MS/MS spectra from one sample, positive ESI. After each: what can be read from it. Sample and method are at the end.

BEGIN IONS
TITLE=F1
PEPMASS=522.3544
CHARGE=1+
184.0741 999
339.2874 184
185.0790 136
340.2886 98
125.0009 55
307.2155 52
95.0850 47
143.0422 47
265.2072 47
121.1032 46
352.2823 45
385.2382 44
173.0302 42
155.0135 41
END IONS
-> The ion is C26H53NO7P+. Class: Glycerophospholipids. RT 413 s.
Peak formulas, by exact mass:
  m/z 95.0850 C7H11+
  m/z 184.0741 C5H15NO4P+
  m/z 339.2874 C21H39O3+

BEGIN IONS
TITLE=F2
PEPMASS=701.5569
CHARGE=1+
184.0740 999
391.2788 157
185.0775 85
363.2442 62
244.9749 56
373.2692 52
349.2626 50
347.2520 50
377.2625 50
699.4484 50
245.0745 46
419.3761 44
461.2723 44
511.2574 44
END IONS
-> Level 3: SM 34:2;O2 | C39H77N2O6P | [M+H]+. RT 499 s.
Peak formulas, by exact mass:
  m/z 184.0740 C5H15NO4P+

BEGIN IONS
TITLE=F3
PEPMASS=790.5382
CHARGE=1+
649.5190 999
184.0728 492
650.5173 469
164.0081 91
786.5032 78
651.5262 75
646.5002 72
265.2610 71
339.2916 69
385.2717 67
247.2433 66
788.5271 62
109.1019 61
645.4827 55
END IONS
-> The ion is C45H77NO8P+. Class: Glycerophospholipids. RT 534 s.
Peak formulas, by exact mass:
  m/z 109.1019 C8H13+
  m/z 184.0728 C5H15NO4P+
  m/z 247.2433 C18H31+
  m/z 649.5190 C43H69O4+
  m/z 650.5173 C42H68NO4+

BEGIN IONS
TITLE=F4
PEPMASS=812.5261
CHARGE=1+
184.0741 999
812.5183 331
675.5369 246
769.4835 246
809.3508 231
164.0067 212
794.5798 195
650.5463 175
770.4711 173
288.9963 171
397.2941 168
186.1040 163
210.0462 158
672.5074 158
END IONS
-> Precursor ion composition C47H75NO8P+; no structure assigned. RT 537 s.
Peak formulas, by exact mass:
  m/z 184.0741 C5H15NO4P+
  m/z 397.2941 C23H41O5+
  m/z 675.5369 C45H71O4+
  m/z 769.4835 C45H70O8P+ (loss of C2H5N)
  m/z 770.4711 C44H69NO8P+ (loss of C3H6)
  m/z 812.5183 precursor

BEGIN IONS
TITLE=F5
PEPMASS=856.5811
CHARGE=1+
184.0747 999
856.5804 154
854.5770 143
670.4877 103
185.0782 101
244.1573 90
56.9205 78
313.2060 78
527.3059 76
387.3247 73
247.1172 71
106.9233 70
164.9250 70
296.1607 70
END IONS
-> [M+H]+ of PC 42:9, C50H82NO8P (rule-based lipid annotation). Sum composition; the individual chains are not resolved. RT 554 s.
Peak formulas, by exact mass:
  m/z 184.0747 C12H10NO+
  m/z 296.1607 C12H27NO5P+
  m/z 387.3247 C26H43O2+

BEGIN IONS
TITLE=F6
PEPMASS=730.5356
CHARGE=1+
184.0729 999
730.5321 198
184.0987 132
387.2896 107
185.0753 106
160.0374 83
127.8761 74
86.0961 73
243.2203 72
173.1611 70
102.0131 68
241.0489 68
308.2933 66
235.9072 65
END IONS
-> Fragments are those of a phosphatidylcholine. Mass fits PC 32:2, C40H76NO8P, as [M+H]+. Only the total of carbons and double bonds is known. RT 563 s.
Peak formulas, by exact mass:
  m/z 86.0961 C5H12N+
  m/z 160.0374 C2H11NO5P+
  m/z 184.0729 C5H15NO4P+
  m/z 241.0489 C14H9O4+
  m/z 308.2933 C20H38NO+
  m/z 387.2896 C25H39O3+
  m/z 730.5321 precursor

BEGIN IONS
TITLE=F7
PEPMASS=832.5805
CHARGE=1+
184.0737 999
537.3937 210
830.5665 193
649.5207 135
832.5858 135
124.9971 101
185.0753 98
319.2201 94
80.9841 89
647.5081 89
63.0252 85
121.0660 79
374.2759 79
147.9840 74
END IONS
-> Level 3: PC 40:7 | C48H82NO8P | [M+H]+. RT 577 s.
Peak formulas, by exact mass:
  m/z 184.0737 C5H15NO4P+
  m/z 832.5858 precursor

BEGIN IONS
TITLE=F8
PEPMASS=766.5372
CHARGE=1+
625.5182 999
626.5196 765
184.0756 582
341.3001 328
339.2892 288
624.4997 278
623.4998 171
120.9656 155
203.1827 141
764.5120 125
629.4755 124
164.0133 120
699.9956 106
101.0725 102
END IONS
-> The ion is C43H77NO8P+. Class: Glycerophospholipids. RT 624 s.
Peak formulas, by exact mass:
  m/z 184.0756 C12H10NO+
  m/z 339.2892 C21H39O3+
  m/z 625.5182 C41H69O4+

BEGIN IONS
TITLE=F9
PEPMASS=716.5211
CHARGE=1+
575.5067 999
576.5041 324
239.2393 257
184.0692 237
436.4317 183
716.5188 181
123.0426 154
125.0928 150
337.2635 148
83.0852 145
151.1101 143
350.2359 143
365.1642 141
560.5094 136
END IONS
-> The ion is C39H75NO8P+. Class: Glycerophospholipids. RT 649 s.
Peak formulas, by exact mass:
  m/z 83.0852 C6H11+
  m/z 575.5067 C37H67O4+
  m/z 716.5188 precursor

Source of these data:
Source: Mus musculus
Acquired on: maXis
Study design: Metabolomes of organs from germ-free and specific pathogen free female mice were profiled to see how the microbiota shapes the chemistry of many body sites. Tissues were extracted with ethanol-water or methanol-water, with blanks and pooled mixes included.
Sex: female
Genotype: specific pathogen free
Method: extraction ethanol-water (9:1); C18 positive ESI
Extract: ethanol-water (9:1)
Health: healthy
Dataset: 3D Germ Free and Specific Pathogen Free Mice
Tags: mouse
Accession: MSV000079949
